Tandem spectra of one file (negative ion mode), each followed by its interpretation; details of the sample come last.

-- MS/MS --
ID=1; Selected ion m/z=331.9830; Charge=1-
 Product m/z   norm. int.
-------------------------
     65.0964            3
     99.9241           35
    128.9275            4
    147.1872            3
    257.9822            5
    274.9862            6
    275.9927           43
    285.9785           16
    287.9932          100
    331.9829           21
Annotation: No confident match or formula. Elutes at 9.0 min. Energy setting: 30.

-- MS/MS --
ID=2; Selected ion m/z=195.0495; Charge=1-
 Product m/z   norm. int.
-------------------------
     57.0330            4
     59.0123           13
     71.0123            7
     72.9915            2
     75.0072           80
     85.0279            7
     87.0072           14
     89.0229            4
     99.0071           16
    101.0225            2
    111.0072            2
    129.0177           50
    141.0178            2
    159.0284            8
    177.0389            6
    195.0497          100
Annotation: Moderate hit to Gluconic acid, O=C(O)C(O)C(O)C(O)C(O)CO; C6H12O7 as [M-H]-. The formula is firmer than the structure. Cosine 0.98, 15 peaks. Elutes at 10.3 min. Energy setting: 30.
Fragment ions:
- 195.0497 C6H11O7- (precursor)
- 177.0389 C6H9O6-
- 159.0284 C6H7O5-
- 141.0178 C6H5O4-
- 129.0177 C5H5O4-
- 111.0072 C5H3O3-
- 101.0225 C4H5O3-
- 99.0071 C4H3O3-
- 89.0229 C3H5O3-
- 87.0072 C3H3O3-
- 85.0279 C4H5O2-
- 75.0072 C2H3O3-
- 72.9915 C2HO3-
- 71.0123 C3H3O2-
- 59.0123 C2H3O2-
- 57.0330 C3H5O-

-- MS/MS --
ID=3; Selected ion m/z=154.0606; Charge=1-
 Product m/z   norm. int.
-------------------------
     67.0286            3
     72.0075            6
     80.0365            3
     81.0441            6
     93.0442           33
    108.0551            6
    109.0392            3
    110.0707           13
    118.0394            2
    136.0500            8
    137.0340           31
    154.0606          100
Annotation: [M-H]-, C6H9N3O2, O=C(O)C(N)Cc1cnc[nH]1, histidine [level 2]. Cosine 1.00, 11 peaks. Elutes at 9.6 min. Energy setting: 30.
Fragment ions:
- 154.0606 C6H8N3O2- (precursor)
- 137.0340 C6H5N2O2-
- 136.0500 C6H6N3O-
- 118.0394 C6H4N3-
- 110.0707 C5H8N3-
- 109.0392 C5H5N2O-
- 108.0551 C5H6N3-
- 93.0442 C5H5N2-
- 81.0441 C4H5N2- (*Cc1cnc[nH]1)
- 72.0075 C2H2NO2-
- 67.0286 C3H3N2-

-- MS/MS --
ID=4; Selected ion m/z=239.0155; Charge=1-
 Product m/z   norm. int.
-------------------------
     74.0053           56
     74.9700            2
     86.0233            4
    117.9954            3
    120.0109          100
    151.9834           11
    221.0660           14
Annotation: C6H12N2O4S2, seen as [M-H]-. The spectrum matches Cystine, NC(CSSCC(N)C(=O)O)C(=O)O (MSI level 2). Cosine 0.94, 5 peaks. Elutes at 10.0 min. Energy setting: 30.
Fragment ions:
- 151.9834 C3H6NO2S2-
- 120.0109 C3H6NO2S-
- 117.9954 C3H4NO2S-
- 86.0233 C3H4NO2-
- 74.0053 C2H4NS-

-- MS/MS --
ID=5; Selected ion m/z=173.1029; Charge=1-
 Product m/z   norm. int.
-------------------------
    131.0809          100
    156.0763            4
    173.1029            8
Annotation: [M-H]- of C6H14N4O2: Arginine, NC(N)=NCCCC(N)C(=O)O. (p = 0.92). Elutes at 9.6 min. Energy setting: 30.
Ranked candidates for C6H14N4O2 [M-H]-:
- Arginine, NC(N)=NCCCC(N)C(=O)O, p=92%
- not listed, p=8%
Fragment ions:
- 173.1029 C6H13N4O2- (precursor)
- 156.0763 C6H10N3O2-
- 131.0809 C5H11N2O2-

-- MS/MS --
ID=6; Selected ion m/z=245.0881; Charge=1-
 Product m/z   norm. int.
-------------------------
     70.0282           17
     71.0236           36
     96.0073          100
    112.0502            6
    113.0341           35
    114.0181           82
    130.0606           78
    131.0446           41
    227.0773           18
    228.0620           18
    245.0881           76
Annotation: The ion is C8H13N4O5-. Class: Carboxylic acids and derivatives. (p = 1.00). Elutes at 9.7 min. Energy setting: 30.
Fragment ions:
- 245.0881 C8H13N4O5- (precursor)
- 228.0620 C8H10N3O5-
- 227.0773 C8H11N4O4-
- 131.0446 C4H7N2O3-
- 130.0606 C4H8N3O2-
- 114.0181 C4H4NO3-
- 113.0341 C4H5N2O2-
- 112.0502 C4H6N3O-
- 96.0073 C4H2NO2-
- 71.0236 C2H3N2O-
- 70.0282 C3H4NO-

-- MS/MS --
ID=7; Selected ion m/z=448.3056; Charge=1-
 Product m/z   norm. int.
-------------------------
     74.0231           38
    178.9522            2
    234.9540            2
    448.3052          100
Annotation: The ion is C26H42NO5-. (p = 0.92). Elutes at 13.7 min. Energy setting: 30.
Fragment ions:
- 448.3052 C26H42NO5- (precursor)
- 74.0231 C2H4NO2-

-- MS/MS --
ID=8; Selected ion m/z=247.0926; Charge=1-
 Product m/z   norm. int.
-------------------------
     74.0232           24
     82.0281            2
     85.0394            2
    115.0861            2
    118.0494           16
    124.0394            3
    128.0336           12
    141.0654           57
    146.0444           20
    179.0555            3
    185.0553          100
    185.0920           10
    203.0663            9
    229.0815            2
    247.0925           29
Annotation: Neutral formula C9H16N2O6 ([M-H]-); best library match Glu-Thr, SMILES CC(O)C(NC(=O)C(N)CCC(=O)O)C(=O)O. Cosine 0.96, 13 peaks. Elutes at 9.2 min. Energy setting: 30.
Fragment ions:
- 247.0925 C9H15N2O6- (precursor)
- 229.0815 C9H13N2O5-
- 203.0663 C7H11N2O5-
- 185.0920 C8H13N2O3-
- 185.0553 C7H9N2O4-
- 146.0444 C5H8NO4- (*C(=O)NC(C(=O)O)C(C)O)
- 141.0654 C6H9N2O2-
- 128.0336 C5H6NO3- (*C(=O)C(N)CCC(=O)O)
- 124.0394 C6H6NO2-
- 118.0494 C4H8NO3- (*NC(C(=O)O)C(C)O)
- 115.0861 C5H11N2O-
- 85.0394 C3H5N2O-
- 82.0281 C4H4NO-
- 74.0232 C2H4NO2- glycinate

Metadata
Source: Homo sapiens
Mass spectrometer: Thermo Q Exactive Plus Orbitrap
Sample: material: jejunum lumen supernatant; method: HILIC, negative mode; time: time point 13; factor: Time point 13
Project: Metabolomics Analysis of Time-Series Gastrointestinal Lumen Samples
